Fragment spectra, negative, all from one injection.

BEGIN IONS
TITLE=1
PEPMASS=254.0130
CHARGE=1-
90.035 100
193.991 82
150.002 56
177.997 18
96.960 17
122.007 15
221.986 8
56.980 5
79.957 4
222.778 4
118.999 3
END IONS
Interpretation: Fragments: 150.002 C7H4NOS-, 122.007 C6H4NS-, 96.960 HO4S-, 90.035 C6H4N-. Ion formula C10H8NO5S-; adduct and structure open. (p = 0.99). It comes off at 537 s. CE 35.

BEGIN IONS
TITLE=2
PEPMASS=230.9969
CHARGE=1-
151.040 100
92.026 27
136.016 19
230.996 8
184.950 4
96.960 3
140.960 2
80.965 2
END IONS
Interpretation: Ion C8H7O6S-, likely [M-H]- of C8H8O6S; structure open. (p = 0.99). It comes off at 538 s. CE 35.
Chance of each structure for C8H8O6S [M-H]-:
- methyl-4-hydroxybenzoate O-sulfate, COC(=O)c1ccc(OS(=O)(=O)O)cc1: 0.27
- Vanillin-4-sulfate, COc1cc(C=O)ccc1OS(=O)(=O)O: 0.04
- COC(=O)c1cccc(OS(=O)(=O)O)c1 (in silico): 0.04
- something else: 0.65

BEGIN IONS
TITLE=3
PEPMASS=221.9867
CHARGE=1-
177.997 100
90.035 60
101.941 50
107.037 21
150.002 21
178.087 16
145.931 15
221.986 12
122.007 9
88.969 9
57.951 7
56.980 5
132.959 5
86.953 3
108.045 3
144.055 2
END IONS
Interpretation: Ion C9H4NO4S-, likely [M-H]- of C9H5NO4S; structure open. (p = 0.99). It comes off at 538 s. CE 35.

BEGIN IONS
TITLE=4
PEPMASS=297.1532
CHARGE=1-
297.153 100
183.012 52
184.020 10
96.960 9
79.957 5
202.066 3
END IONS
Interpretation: Ion C16H25O3S-, likely [M-H]- of C16H26O3S; structure open. Likely class: Benzene and substituted derivatives. (p = 0.97). It comes off at 538 s. CE 35.
Chance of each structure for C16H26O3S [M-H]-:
- 4-decan-3-ylbenzenesulfonic acid, CCCCCCCC(CC)c1ccc(S(=O)(=O)O)cc1: 0.18
- 4-decan-2-ylbenzenesulfonic acid, CCCCCCCCC(C)c1ccc(S(=O)(=O)O)cc1: 0.07
- 4-decylbenzenesulfonic acid, CCCCCCCCCCc1ccc(S(=O)(=O)O)cc1: 0.05
- 4-decan-5-ylbenzenesulfonic acid, CCCCCC(CCCC)c1ccc(S(=O)(=O)O)cc1: 0.04
- C10-LAS, CCCCCCC(CCC)c1ccc(S(=O)(=O)O)cc1: 0.04
- something else: 0.62

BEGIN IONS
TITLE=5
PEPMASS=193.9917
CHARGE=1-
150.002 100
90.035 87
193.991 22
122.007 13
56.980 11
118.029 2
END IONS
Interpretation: Peaks explained: 150.002 C7H4NOS-, 122.007 C6H4NS-, 90.035 C6H4N-, 56.980 C2HS-. Ion C8H4NO3S-, likely [M-H]- of C8H5NO3S; structure open. (p = 0.98). It comes off at 540 s. CE 35.

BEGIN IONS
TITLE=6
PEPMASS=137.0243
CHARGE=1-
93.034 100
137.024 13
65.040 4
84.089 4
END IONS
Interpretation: Peaks explained: 93.034 C6H5O-, 65.040 C5H5-. Ion C7H5O3-, likely [M-H]- of C7H6O3; structure open. (p = 0.92). It comes off at 541 s. CE 35.
Chance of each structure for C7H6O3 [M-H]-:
- Salicylic acid, O=C(O)c1ccccc1O: 0.48
- 4-Hydroxybenzoic acid, O=C(O)c1ccc(O)cc1: 0.10
- 3-hydroxybenzoic acid, O=C(O)c1cccc(O)c1: 0.06
- something else: 0.36

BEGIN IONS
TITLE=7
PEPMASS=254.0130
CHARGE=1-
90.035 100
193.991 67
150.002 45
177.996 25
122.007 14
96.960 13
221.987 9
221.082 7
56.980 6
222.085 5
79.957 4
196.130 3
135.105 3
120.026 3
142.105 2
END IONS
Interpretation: Main product ions: 150.002 C7H4NOS-, 122.007 C6H4NS-, 96.960 HO4S-, 90.035 C6H4N-. Ion formula C10H8NO5S-; adduct and structure open. (p = 0.99). It comes off at 542 s. CE 35.

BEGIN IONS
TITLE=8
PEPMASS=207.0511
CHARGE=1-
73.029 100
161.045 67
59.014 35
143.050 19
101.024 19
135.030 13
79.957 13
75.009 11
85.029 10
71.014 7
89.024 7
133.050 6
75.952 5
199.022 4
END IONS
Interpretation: Fragments: 161.045 C6H9O5-, 135.030 C4H7O5-, 101.024 C4H5O3-, 75.009 C2H3O3-, 73.029 C3H5O2-, 59.014 C2H3O2-. Ion formula C7H11O7-; adduct and structure open. Likely class: Organooxygen compounds. (p = 1.00). It comes off at 542 s. CE 35.

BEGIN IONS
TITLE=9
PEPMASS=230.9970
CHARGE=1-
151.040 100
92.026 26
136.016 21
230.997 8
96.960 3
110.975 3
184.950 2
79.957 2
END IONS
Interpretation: Ion C8H7O6S-, likely [M-H]- of C8H8O6S; structure open. (p = 1.00). It comes off at 543 s. CE 35.
Chance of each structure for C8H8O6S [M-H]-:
- methyl-4-hydroxybenzoate O-sulfate, COC(=O)c1ccc(OS(=O)(=O)O)cc1: 0.49
- Vanillin-4-sulfate, COc1cc(C=O)ccc1OS(=O)(=O)O: 0.04
- COC(=O)c1cccc(OS(=O)(=O)O)c1 (in silico): 0.03
- something else: 0.44

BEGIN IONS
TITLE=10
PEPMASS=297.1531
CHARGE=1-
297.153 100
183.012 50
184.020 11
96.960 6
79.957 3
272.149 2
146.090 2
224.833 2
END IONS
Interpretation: Ion C16H25O3S-, likely [M-H]- of C16H26O3S; structure open. (p = 0.97). It comes off at 544 s. CE 35.
Chance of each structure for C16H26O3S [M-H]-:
- 4-decan-3-ylbenzenesulfonic acid, CCCCCCCC(CC)c1ccc(S(=O)(=O)O)cc1: 0.18
- 4-decan-2-ylbenzenesulfonic acid, CCCCCCCCC(C)c1ccc(S(=O)(=O)O)cc1: 0.07
- 4-decylbenzenesulfonic acid, CCCCCCCCCCc1ccc(S(=O)(=O)O)cc1: 0.05
- 4-decan-5-ylbenzenesulfonic acid, CCCCCC(CCCC)c1ccc(S(=O)(=O)O)cc1: 0.04
- C10-LAS, CCCCCCC(CCC)c1ccc(S(=O)(=O)O)cc1: 0.04
- something else: 0.62

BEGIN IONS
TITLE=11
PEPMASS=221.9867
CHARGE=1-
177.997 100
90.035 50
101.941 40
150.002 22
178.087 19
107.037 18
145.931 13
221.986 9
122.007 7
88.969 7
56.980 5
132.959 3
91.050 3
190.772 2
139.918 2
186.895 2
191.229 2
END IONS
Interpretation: Fragment formulas: 150.002 C7H4NOS-, 90.035 C6H4N-. Ion C9H4NO4S-, likely [M-H]- of C9H5NO4S; structure open. (p = 0.99). It comes off at 544 s. CE 35.

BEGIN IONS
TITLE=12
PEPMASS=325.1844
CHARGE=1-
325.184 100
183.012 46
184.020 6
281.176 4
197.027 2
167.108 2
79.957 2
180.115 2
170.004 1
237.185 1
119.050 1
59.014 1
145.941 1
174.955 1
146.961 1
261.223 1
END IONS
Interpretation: Main product ions: 197.027 C9H9O3S-, 183.012 C8H7O3S-, 167.108 C10H15O2-. Ion C18H29O3S-, likely [M-H]- of C18H30O3S; structure open. Likely class: Benzene and substituted derivatives. (p = 0.98). It comes off at 545 s. CE 35.
Chance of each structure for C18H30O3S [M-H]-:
- 4-dodecan-2-ylbenzenesulfonic acid, CCCCCCCCCCC(C)c1ccc(S(=O)(=O)O)cc1: 0.24
- 4-dodecan-3-ylbenzenesulfonic acid, CCCCCCCCCC(CC)c1ccc(S(=O)(=O)O)cc1: 0.23
- Dodecylbenzenesulfonic acid, CCCCCCCCCCCCc1ccc(S(=O)(=O)O)cc1: 0.05
- something else: 0.48

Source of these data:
Organism or sample type: Homo sapiens
Mass spectrometer: Thermo Fusion Tribrid Orbitrap
Treatment: before FMT-AID
Clinical group: ulcerative colitis
Material: colon biopsy
Run details: chromatography: Reversed phase; ACQUITY UPLC CSH C18 (100 x 1 mm, 1.7 um); factor: Pre-FMT; sample source: Biopsy
Data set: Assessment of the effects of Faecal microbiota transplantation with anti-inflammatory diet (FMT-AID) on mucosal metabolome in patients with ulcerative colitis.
